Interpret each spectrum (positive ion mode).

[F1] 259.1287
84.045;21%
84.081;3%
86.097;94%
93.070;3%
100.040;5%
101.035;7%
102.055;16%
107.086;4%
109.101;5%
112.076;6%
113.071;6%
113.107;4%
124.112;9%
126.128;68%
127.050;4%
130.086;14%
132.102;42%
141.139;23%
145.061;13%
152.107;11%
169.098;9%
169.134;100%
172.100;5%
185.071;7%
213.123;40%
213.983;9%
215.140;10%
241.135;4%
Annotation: Ion C11H19N2O5+, likely [M+H]+ of C11H18N2O5; structure open. Class: Carboxylic acids and derivatives. Elutes at 4.3 min.
Annotated peaks: m/z 84.045 C4H6NO+ (C7H13NO4 lost) | m/z 86.097 C5H12N+ (C6H7NO5 lost) | m/z 100.040 C4H6NO2+ (C7H13NO3 lost) | m/z 101.035 C3H5N2O2+ (C8H14O3 lost) | m/z 102.055 C4H8NO2+ (C7H11NO3 lost) | m/z 107.086 C8H11+ (C3H8N2O5 lost) | m/z 109.101 C8H13+ (C3H6N2O5 lost) | m/z 112.076 C6H10NO+ (C5H9NO4 lost) | m/z 113.071 C5H9N2O+ (C6H10O4 lost) | m/z 124.112 C8H14N+ (C3H5NO5 lost) | m/z 126.128 C8H16N+ (C3H3NO5 lost) | m/z 130.086 C6H12NO2+ (C5H7NO3 lost) | m/z 132.102 C6H14NO2+ (C5H5NO3 lost) | m/z 141.139 C8H17N2+ (C3H2O5 lost) | m/z 145.061 C5H9N2O3+ (C6H10O2 lost) | m/z 152.107 C9H14NO+ (C2H5NO4 lost) | m/z 169.098 C8H13N2O2+ (C3H6O3 lost) | m/z 169.134 C9H17N2O+ (C2H2O4 lost) | m/z 213.123 C10H17N2O3+ (CH2O2 lost) | m/z 215.140 C10H19N2O3+ (CO2 lost)

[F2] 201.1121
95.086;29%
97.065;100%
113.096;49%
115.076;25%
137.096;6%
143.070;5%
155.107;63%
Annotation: Ion C10H17O4+, likely [M+H]+ of C10H16O4; structure open. Elutes at 4.3 min.
Annotated peaks: m/z 95.086 C7H11+ (C3H6O4 lost) | m/z 97.065 C6H9O+ (C4H8O3 lost) | m/z 113.096 C7H13O+ (C3H4O3 lost) | m/z 115.076 C6H11O2+ (C4H6O2 lost) | m/z 137.096 C9H13O+ (CH2O2 + H2O lost) | m/z 143.070 C7H11O3+ (C3H6O lost) | m/z 155.107 C9H15O2+ (CH2O2 lost)

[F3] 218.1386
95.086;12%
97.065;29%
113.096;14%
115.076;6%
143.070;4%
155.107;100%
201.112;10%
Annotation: Ion formula C10H20NO4+; adduct and structure open. Elutes at 4.3 min.
Annotated peaks: m/z 95.086 C7H11+ (C3H9NO4 lost) | m/z 97.065 C6H9O+ (C4H11NO3 lost) | m/z 113.096 C7H13O+ (C3H7NO3 lost) | m/z 115.076 C6H11O2+ (C4H9NO2 lost) | m/z 143.070 C7H11O3+ (C3H9NO lost) | m/z 155.107 C9H15O2+ (CH5NO2 lost) | m/z 201.112 C10H17O4+ (NH3 lost)

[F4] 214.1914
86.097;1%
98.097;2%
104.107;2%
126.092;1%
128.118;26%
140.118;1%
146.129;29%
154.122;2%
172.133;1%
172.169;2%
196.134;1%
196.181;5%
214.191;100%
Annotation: Ion C11H24N3O+, likely [M+H]+ of C11H23N3O; structure open. Elutes at 4.4 min.
Annotated peaks: m/z 86.097 C5H12N+ (C6H12N2O lost) | m/z 98.097 C6H12N+ (C5H12N2O lost) | m/z 104.107 C5H14NO+ (C6H10N2 lost) | m/z 126.092 C7H12NO+ (C4H12N2 lost) | m/z 128.118 C6H14N3+ (C5H10O lost) | m/z 140.118 C7H14N3+ (C4H10O lost) | m/z 146.129 C6H16N3O+ (C5H8 lost) | m/z 154.122 C9H16NO+ (C2H8N2 lost) | m/z 172.169 C10H22NO+ (CH2N2 lost) | m/z 196.181 C11H22N3+ (H2O lost) | m/z 214.191 C11H24N3O+ precursor

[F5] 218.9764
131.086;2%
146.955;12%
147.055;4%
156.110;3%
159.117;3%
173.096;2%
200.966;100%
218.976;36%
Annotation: Ion C6H8BrN2O2+, likely [M+H]+ of C6H7BrN2O2; structure open. Elutes at 4.4 min.
Annotated peaks: m/z 146.955 C3H4BrN2+ (C3H4O2 lost) | m/z 200.966 C6H6BrN2O+ (H2O lost) | m/z 218.976 C6H8BrN2O2+ precursor

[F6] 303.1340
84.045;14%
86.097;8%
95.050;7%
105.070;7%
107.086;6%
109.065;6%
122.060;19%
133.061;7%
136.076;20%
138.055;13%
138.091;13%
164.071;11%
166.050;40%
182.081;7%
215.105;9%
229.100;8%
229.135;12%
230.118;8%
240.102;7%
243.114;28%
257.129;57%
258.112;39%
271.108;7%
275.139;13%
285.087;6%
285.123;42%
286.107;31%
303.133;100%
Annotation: Ion formula C16H19N2O4+; adduct and structure open. Elutes at 4.4 min.
Annotated peaks: m/z 84.045 C4H6NO+ | m/z 86.097 C5H12N+ | m/z 95.050 C6H7O+ | m/z 105.070 C8H9+ (C8H10N2O4 lost) | m/z 107.086 C8H11+ (C8H8N2O4 lost) | m/z 109.065 C7H9O+ (C9H10N2O3 lost) | m/z 122.060 C7H8NO+ (C9H11NO3 lost) | m/z 133.061 C4H9N2O3+ (C12H10O lost) | m/z 136.076 C8H10NO+ (C8H9NO3 lost) | m/z 138.055 C7H8NO2+ (C9H11NO2 lost) | m/z 138.091 C8H12NO+ (C8H7NO3 lost) | m/z 164.071 C9H10NO2+ (C7H9NO2 lost) | m/z 166.050 C8H8NO3+ (C8H11NO lost) | m/z 182.081 C9H12NO3+ (C7H7NO lost) | m/z 229.135 C14H17N2O+ (C2H2O3 lost) | m/z 230.118 C14H16NO2+ (C2H3NO2 lost) | m/z 240.102 C15H14NO2+ (CH5NO2 lost) | m/z 243.114 C14H15N2O2+ (C2H4O2 lost) | m/z 257.129 C15H17N2O2+ (CH2O2 lost) | m/z 258.112 C15H16NO3+ (CH3NO lost) | m/z 271.108 C15H15N2O3+ (CH4O lost) | m/z 275.139 C15H19N2O3+ (CO lost) | m/z 286.107 C16H16NO4+ (NH3 lost) | m/z 303.133 C16H19N2O4+ precursor

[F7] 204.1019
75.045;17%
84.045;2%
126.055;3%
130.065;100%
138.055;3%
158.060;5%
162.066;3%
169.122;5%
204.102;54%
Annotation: Ion formula C12H14NO2+; adduct and structure open. Elutes at 4.4 min.
Annotated peaks: m/z 75.045 C3H7O2+ (C9H7N lost) | m/z 130.065 C9H8N+ (C3H6O2 lost) | m/z 158.060 C10H8NO+ (C2H6O lost) | m/z 204.102 C12H14NO2+ precursor

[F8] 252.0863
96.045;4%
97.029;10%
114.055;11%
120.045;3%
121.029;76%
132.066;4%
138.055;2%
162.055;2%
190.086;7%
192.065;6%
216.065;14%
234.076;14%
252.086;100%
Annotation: Ion C12H14NO5+, likely [M+H]+ of C12H13NO5; structure open. Elutes at 4.4 min.
Annotated peaks: m/z 96.045 C5H6NO+ (C7H8O4 lost) | m/z 97.029 C5H5O2+ (C7H9NO3 lost) | m/z 114.055 C5H8NO2+ (C7H6O3 lost) | m/z 120.045 C7H6NO+ (C5H8O4 lost) | m/z 121.029 C7H5O2+ (C5H9NO3 lost) | m/z 132.066 C5H10NO3+ (C7H4O2 lost) | m/z 190.086 C11H12NO2+ (CH2O3 lost) | m/z 192.065 C10H10NO3+ (C2H4O2 lost) | m/z 216.065 C12H10NO3+ (2 H2O lost) | m/z 234.076 C12H12NO4+ (H2O lost) | m/z 252.086 C12H14NO5+ precursor
Possible structures for C12H13NO5 [M+H]+ (probability): 0.11 O=C(O)CC(O)C1COC(c2ccccc2O)=N1 (in silico) | 0.89 none of these

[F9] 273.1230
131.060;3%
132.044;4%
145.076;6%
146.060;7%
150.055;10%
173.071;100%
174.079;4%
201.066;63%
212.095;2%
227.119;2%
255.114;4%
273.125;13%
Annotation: Ion formula C15H17N2O3+; adduct and structure open. Elutes at 4.4 min.
Annotated peaks: m/z 145.076 C9H9N2+ (C6H8O3 lost) | m/z 146.060 C9H8NO+ (C6H9NO2 lost) | m/z 150.055 C8H8NO2+ (C7H9NO lost) | m/z 173.071 C10H9N2O+ (C5H8O2 lost) | m/z 201.066 C11H9N2O2+ (C4H8O lost) | m/z 273.125 C15H17N2O3+ precursor

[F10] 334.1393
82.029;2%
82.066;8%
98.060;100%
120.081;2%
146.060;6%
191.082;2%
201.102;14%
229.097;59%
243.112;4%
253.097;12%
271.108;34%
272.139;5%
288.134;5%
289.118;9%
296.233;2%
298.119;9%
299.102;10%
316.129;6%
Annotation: Ion C16H20N3O5+, likely [M+H]+ of C16H19N3O5; structure open. Class: Carboxylic acids and derivatives. Elutes at 4.4 min.
Annotated peaks: m/z 82.066 C5H8N+ | m/z 98.060 C5H8NO+ | m/z 146.060 C9H8NO+ (C7H12N2O4 lost) | m/z 201.102 C12H13N2O+ (C4H7NO4 lost) | m/z 229.097 C13H13N2O2+ (C3H7NO3 lost) | m/z 243.112 C14H15N2O2+ (C2H5NO3 lost) | m/z 253.097 C15H13N2O2+ (CH7NO3 lost) | m/z 271.108 C15H15N2O3+ (CH5NO2 lost) | m/z 272.139 C15H18N3O2+ (CH2O3 lost) | m/z 288.134 C15H18N3O3+ (CH2O2 lost) | m/z 289.118 C15H17N2O4+ (CH3NO lost) | m/z 298.119 C16H16N3O3+ (2 H2O lost) | m/z 299.102 C16H15N2O4+ (H2O + NH3 lost) | m/z 316.129 C16H18N3O4+ (H2O lost)

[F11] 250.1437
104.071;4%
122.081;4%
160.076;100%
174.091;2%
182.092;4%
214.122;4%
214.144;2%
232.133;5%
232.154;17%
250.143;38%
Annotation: Ion formula C14H20NO3+; adduct and structure open. Elutes at 4.5 min.
Annotated peaks: m/z 122.081 C4H12NO3+ (C10H8 lost) | m/z 160.076 C10H10NO+ (C4H10O2 lost) | m/z 232.133 C14H18NO2+ (H2O lost) | m/z 250.143 C14H20NO3+ precursor

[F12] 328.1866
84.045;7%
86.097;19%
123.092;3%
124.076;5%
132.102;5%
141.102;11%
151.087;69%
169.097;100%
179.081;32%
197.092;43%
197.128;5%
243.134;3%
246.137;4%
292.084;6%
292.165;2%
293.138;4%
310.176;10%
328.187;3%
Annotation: Ion formula C15H26N3O5+; adduct and structure open. Class: Carboxylic acids and derivatives. Elutes at 4.5 min.
Annotated peaks: m/z 84.045 C4H6NO+ | m/z 86.097 C5H12N+ | m/z 124.076 C7H10NO+ | m/z 132.102 C6H14NO2+ (C9H12N2O3 lost) | m/z 141.102 C7H13N2O+ (C8H13NO4 lost) | m/z 151.087 C8H11N2O+ (C7H15NO4 lost) | m/z 169.097 C8H13N2O2+ (C7H13NO3 lost) | m/z 179.081 C9H11N2O2+ (C6H15NO3 lost) | m/z 197.092 C9H13N2O3+ (C6H13NO2 lost) | m/z 197.128 C10H17N2O2+ (C5H9NO3 lost) | m/z 328.187 C15H26N3O5+ precursor

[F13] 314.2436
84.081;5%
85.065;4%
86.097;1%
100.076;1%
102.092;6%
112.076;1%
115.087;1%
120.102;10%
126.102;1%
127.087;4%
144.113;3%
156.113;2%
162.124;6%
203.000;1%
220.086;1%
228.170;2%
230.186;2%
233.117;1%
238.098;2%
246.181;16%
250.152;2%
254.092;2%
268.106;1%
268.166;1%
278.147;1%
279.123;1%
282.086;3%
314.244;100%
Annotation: Best ion formula, uncertain: C16H32N3O3+. Elutes at 4.5 min.
Annotated peaks: m/z 84.081 C5H10N+ | m/z 85.065 C5H9O+ | m/z 86.097 C5H12N+ | m/z 100.076 C5H10NO+ | m/z 102.092 C5H12NO+ | m/z 112.076 C6H10NO+ | m/z 115.087 C5H11N2O+ (C11H21NO2 lost) | m/z 120.102 C5H14NO2+ (C11H18N2O lost) | m/z 126.102 C6H12N3+ (C10H20O3 lost) | m/z 127.087 C6H11N2O+ (C10H21NO2 lost) | m/z 144.113 C6H14N3O+ (C10H18O2 lost) | m/z 156.113 C7H14N3O+ (C9H18O2 lost) | m/z 162.124 C6H16N3O2+ (C10H16O lost) | m/z 228.170 C11H22N3O2+ (C5H10O lost) | m/z 246.181 C11H24N3O3+ (C5H8 lost) | m/z 314.244 C16H32N3O3+ precursor

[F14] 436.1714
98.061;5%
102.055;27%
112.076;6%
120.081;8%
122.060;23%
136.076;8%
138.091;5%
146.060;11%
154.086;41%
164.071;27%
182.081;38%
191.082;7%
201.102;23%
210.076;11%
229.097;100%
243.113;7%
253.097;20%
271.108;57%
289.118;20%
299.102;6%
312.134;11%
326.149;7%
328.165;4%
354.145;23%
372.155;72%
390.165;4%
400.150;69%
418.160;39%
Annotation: Best ion formula, uncertain: C20H26N3O8+. Elutes at 4.5 min.
Annotated peaks: m/z 98.061 C5H8NO+ | m/z 102.055 C4H8NO2+ | m/z 112.076 C6H10NO+ | m/z 120.081 C8H10N+ | m/z 122.060 C7H8NO+ | m/z 136.076 C8H10NO+ | m/z 138.091 C8H12NO+ | m/z 146.060 C9H8NO+ | m/z 154.086 C8H12NO2+ | m/z 164.071 C9H10NO2+ | m/z 182.081 C9H12NO3+ | m/z 191.082 C10H11N2O2+ | m/z 201.102 C12H13N2O+ | m/z 210.076 C10H12NO4+ | m/z 229.097 C13H13N2O2+ | m/z 243.113 C14H15N2O2+ (C6H11NO6 lost) | m/z 253.097 C15H13N2O2+ (C5H13NO6 lost) | m/z 271.108 C15H15N2O3+ (C5H11NO5 lost) | m/z 289.118 C15H17N2O4+ (C5H9NO4 lost) | m/z 312.134 C17H18N3O3+ (C3H8O5 lost) | m/z 354.145 C19H20N3O4+ (CH6O4 lost) | m/z 372.155 C19H22N3O5+ (CH2O2 + H2O lost) | m/z 400.150 C20H22N3O6+ (2 H2O lost)

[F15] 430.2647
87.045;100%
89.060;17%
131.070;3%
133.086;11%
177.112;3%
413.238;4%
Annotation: Ion C18H40NO10+, likely [M+NH4]+ of C18H36O10; structure open. Elutes at 4.6 min.
Annotated peaks: m/z 87.045 C4H7O2+ | m/z 89.060 C4H9O2+ | m/z 133.086 C6H13O3+
Possible structures for C18H36O10 [M+NH4]+ (probability): 0.19 CC(=O)OCCOCCOCCOCCOCCOCCOCCOCCO (in silico) | 0.04 OCCOCCOCCOC=COCCOCCOCCOCCOCCO | 0.77 none of these

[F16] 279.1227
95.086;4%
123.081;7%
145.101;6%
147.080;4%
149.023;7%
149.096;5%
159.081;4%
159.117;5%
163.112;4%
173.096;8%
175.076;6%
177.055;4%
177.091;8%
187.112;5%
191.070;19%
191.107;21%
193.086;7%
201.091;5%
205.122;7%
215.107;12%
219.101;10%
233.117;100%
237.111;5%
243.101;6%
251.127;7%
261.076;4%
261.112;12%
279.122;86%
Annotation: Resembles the [M+H-H2O]+ spectrum of artemisinin (CC1CCC2C(C)C(=O)OC3OC4(C)CCC1C32OO4, m/z 265.1434); the precursor differs by +O -H2. (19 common, 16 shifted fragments) That gives C15H19O5+. Most simply CH2 oxidized to a carbonyl, position undetermined. The scaffold is a hypothesis. Elutes at 4.6 min.
Annotated peaks: m/z 95.086 C7H11+ (C8H8O5 lost) | m/z 123.081 C8H11O+ (C7H8O4 lost) | m/z 145.101 C11H13+ (C4H6O5 lost) | m/z 147.080 C10H11O+ (C5H8O4 lost) | m/z 149.096 C10H13O+ (C5H6O4 lost) | m/z 159.081 C11H11O+ (C4H8O4 lost) | m/z 159.117 C12H15+ (C3H4O5 lost) | m/z 163.112 C11H15O+ (C4H4O4 lost) | m/z 173.096 C12H13O+ (C3H6O4 lost) | m/z 175.076 C11H11O2+ (C4H8O3 lost) | m/z 177.091 C11H13O2+ (C4H6O3 lost) | m/z 187.112 C13H15O+ (C2H4O4 lost) | m/z 191.070 C11H11O3+ (C4H8O2 lost) | m/z 191.107 C12H15O2+ (C3H4O3 lost) | m/z 193.086 C11H13O3+ (C4H6O2 lost) | m/z 201.091 C13H13O2+ (C2H6O3 lost) | m/z 205.122 C13H17O2+ (C2H2O3 lost) | m/z 215.107 C14H15O2+ (CH2O2 + H2O lost) | m/z 219.101 C13H15O3+ (C2H4O2 lost) | m/z 233.117 C14H17O3+ (CH2O2 lost) | m/z 261.112 C15H17O4+ (H2O lost) | m/z 279.122 C15H19O5+ precursor

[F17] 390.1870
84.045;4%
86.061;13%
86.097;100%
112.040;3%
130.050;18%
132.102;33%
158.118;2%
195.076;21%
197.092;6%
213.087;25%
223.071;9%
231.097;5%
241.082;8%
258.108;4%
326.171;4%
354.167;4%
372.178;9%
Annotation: Ion C16H28N3O8+, likely [M+H]+ of C16H27N3O8; structure open. Class: Carboxylic acids and derivatives. Elutes at 4.6 min.
Annotated peaks: m/z 84.045 C4H6NO+ | m/z 86.061 C4H8NO+ | m/z 86.097 C5H12N+ | m/z 130.050 C5H8NO3+ | m/z 132.102 C6H14NO2+ | m/z 195.076 C9H11N2O3+ (C7H17NO5 lost) | m/z 197.092 C9H13N2O3+ (C7H15NO5 lost) | m/z 213.087 C9H13N2O4+ (C7H15NO4 lost) | m/z 231.097 C9H15N2O5+ (C7H13NO3 lost) | m/z 241.082 C10H13N2O5+ (C6H15NO3 lost) | m/z 258.108 C10H16N3O5+ (C6H12O3 lost) | m/z 326.171 C15H24N3O5+ (CH2O2 + H2O lost) | m/z 354.167 C16H24N3O6+ (2 H2O lost) | m/z 372.178 C16H26N3O7+ (H2O lost)
Possible structures for C16H27N3O8 [M+H]+ (probability): 0.07 Leu-Glu-Glu, CC(C)CC(N)C(=O)NC(CCC(=O)O)C(=O)NC(CCC(=O)O)C(=O)O | 0.05 CC(C)CC(NC(=O)CCC(N)C(=O)O)C(=O)NC(CCC(=O)O)C(=O)O | 0.03 CC(C)CC(NC(=O)CCC(NC(=O)CCC(N)C(=O)O)C(=O)O)C(=O)O (in silico) | 0.85 none of these

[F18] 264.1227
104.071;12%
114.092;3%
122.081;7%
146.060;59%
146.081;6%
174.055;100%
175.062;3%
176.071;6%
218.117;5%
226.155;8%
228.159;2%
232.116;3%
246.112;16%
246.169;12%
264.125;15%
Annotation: Ion formula C14H18NO4+; adduct and structure open. Elutes at 4.6 min.
Annotated peaks: m/z 104.071 C4H10NO2+ (C10H8O2 lost) | m/z 122.081 C4H12NO3+ (C10H6O lost) | m/z 146.060 C9H8NO+ (C5H10O3 lost) | m/z 146.081 C6H12NO3+ (C8H6O lost) | m/z 174.055 C10H8NO2+ (C4H10O2 lost) | m/z 176.071 C10H10NO2+ (C4H8O2 lost) | m/z 246.112 C14H16NO3+ (H2O lost) | m/z 264.125 C14H18NO4+ precursor

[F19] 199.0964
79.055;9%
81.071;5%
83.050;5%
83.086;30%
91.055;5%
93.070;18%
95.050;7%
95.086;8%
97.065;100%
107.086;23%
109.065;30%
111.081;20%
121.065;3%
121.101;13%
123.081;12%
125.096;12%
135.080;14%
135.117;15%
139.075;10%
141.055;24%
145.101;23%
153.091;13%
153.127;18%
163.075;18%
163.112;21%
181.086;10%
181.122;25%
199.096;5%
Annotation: Ion C10H15O4+, likely [M+H]+ of C10H14O4; structure open. Elutes at 4.7 min.
Annotated peaks: m/z 79.055 C6H7+ (C4H8O4 lost) | m/z 81.071 C6H9+ (C4H6O4 lost) | m/z 83.050 C5H7O+ (C5H8O3 lost) | m/z 83.086 C6H11+ (C4H4O4 lost) | m/z 91.055 C7H7+ (C3H8O4 lost) | m/z 93.070 C7H9+ (C3H6O4 lost) | m/z 95.050 C6H7O+ (C4H8O3 lost) | m/z 95.086 C7H11+ (C3H4O4 lost) | m/z 97.065 C6H9O+ (C4H6O3 lost) | m/z 107.086 C8H11+ (C2H4O4 lost) | m/z 109.065 C7H9O+ (C3H6O3 lost) | m/z 111.081 C7H11O+ (C3H4O3 lost) | m/z 121.101 C9H13+ (CH2O4 lost) | m/z 123.081 C8H11O+ (C2H4O3 lost) | m/z 125.096 C8H13O+ (C2H2O3 lost) | m/z 135.080 C9H11O+ (CH2O2 + H2O lost) | m/z 139.075 C8H11O2+ (C2H4O2 lost) | m/z 141.055 C7H9O3+ (C3H6O lost) | m/z 153.091 C9H13O2+ (CH2O2 lost) | m/z 163.075 C10H11O2+ (2 H2O lost) | m/z 181.086 C10H13O3+ (H2O lost) | m/z 199.096 C10H15O4+ precursor

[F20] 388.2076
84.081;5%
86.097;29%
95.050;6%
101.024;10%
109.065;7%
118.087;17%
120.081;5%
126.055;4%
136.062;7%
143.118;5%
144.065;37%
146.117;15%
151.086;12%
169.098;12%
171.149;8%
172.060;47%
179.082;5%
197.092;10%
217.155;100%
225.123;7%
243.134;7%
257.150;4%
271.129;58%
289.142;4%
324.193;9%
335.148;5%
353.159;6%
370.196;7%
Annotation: Ion C17H30N3O7+, likely [M+H]+ of C17H29N3O7; structure open. Class: Carboxylic acids and derivatives. Elutes at 4.7 min.
Annotated peaks: m/z 84.081 C5H10N+ | m/z 86.097 C5H12N+ | m/z 95.050 C6H7O+ | m/z 101.024 C4H5O3+ | m/z 109.065 C7H9O+ | m/z 118.087 C5H12NO2+ | m/z 120.081 C8H10N+ | m/z 126.055 C6H8NO2+ | m/z 143.118 C7H15N2O+ | m/z 144.065 C6H10NO3+ | m/z 146.117 C7H16NO2+ | m/z 151.086 C8H11N2O+ | m/z 169.098 C8H13N2O2+ | m/z 171.149 C9H19N2O+ | m/z 172.060 C7H10NO4+ | m/z 179.082 C9H11N2O2+ | m/z 197.092 C9H13N2O3+ (C8H17NO4 lost) | m/z 217.155 C10H21N2O3+ (C7H9NO4 lost) | m/z 225.123 C11H17N2O3+ (C6H13NO4 lost) | m/z 243.134 C11H19N2O4+ (C6H11NO3 lost) | m/z 257.150 C12H21N2O4+ (C5H9NO3 lost) | m/z 271.129 C12H19N2O5+ (C5H11NO2 lost) | m/z 324.193 C16H26N3O4+ (CH2O2 + H2O lost)
Possible structures for C17H29N3O7 [M+H]+ (probability): 0.12 CC(NC(=O)CCC(=O)O)C(=O)NC(C(=O)NC(C(=O)O)C(C)C)C(C)C (in silico) | 0.88 none of these

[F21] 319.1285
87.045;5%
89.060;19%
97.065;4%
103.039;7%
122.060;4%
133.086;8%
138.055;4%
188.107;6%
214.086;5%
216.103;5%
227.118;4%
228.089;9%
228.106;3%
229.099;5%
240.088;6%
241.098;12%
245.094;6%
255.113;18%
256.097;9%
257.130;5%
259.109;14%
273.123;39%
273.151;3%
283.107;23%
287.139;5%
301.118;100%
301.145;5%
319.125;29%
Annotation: Ion C16H19N2O5+, likely [M+H]+ of C16H18N2O5; structure open. Elutes at 4.7 min.
Annotated peaks: m/z 87.045 C4H7O2+ | m/z 89.060 C4H9O2+ | m/z 103.039 C4H7O3+ | m/z 133.086 C6H13O3+ (C10H6N2O2 lost) | m/z 138.055 C7H8NO2+ (C9H11NO3 lost) | m/z 188.107 C12H14NO+ (C4H5NO4 lost) | m/z 214.086 C13H12NO2+ (C3H7NO3 lost) | m/z 216.103 C13H14NO2+ (C3H5NO3 lost) | m/z 240.088 C11H14NO5+ (C5H5N lost) | m/z 241.098 C14H13N2O2+ (C2H6O3 lost) | m/z 255.113 C15H15N2O2+ (CH2O2 + H2O lost) | m/z 256.097 C15H14NO3+ (CH5NO2 lost) | m/z 257.130 C15H17N2O2+ (CH2O3 lost) | m/z 259.109 C14H15N2O3+ (C2H4O2 lost) | m/z 273.123 C15H17N2O3+ (CH2O2 lost) | m/z 301.118 C16H17N2O4+ (H2O lost)

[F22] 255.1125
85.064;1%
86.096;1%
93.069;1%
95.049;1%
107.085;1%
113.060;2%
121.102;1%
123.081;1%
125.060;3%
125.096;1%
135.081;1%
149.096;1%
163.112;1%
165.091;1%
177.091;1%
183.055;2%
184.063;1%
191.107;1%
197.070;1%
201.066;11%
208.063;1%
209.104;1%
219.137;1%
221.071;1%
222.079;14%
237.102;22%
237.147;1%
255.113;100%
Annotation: Ion formula C15H15N2O2+; adduct and structure open. Elutes at 4.8 min.
Annotated peaks: m/z 113.060 C6H9O2+ (C9H6N2 lost) | m/z 123.081 C8H11O+ (C7H4N2O lost) | m/z 125.060 C7H9O2+ (C8H6N2 lost) | m/z 183.055 C11H7N2O+ (C4H8O lost) | m/z 201.066 C11H9N2O2+ (C4H6 lost) | m/z 222.079 C14H10N2O+• | m/z 237.102 C15H13N2O+ (H2O lost) | m/z 255.113 C15H15N2O2+ precursor

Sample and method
Source given for the study: environmental samples
Instrument: Q Exactive
Study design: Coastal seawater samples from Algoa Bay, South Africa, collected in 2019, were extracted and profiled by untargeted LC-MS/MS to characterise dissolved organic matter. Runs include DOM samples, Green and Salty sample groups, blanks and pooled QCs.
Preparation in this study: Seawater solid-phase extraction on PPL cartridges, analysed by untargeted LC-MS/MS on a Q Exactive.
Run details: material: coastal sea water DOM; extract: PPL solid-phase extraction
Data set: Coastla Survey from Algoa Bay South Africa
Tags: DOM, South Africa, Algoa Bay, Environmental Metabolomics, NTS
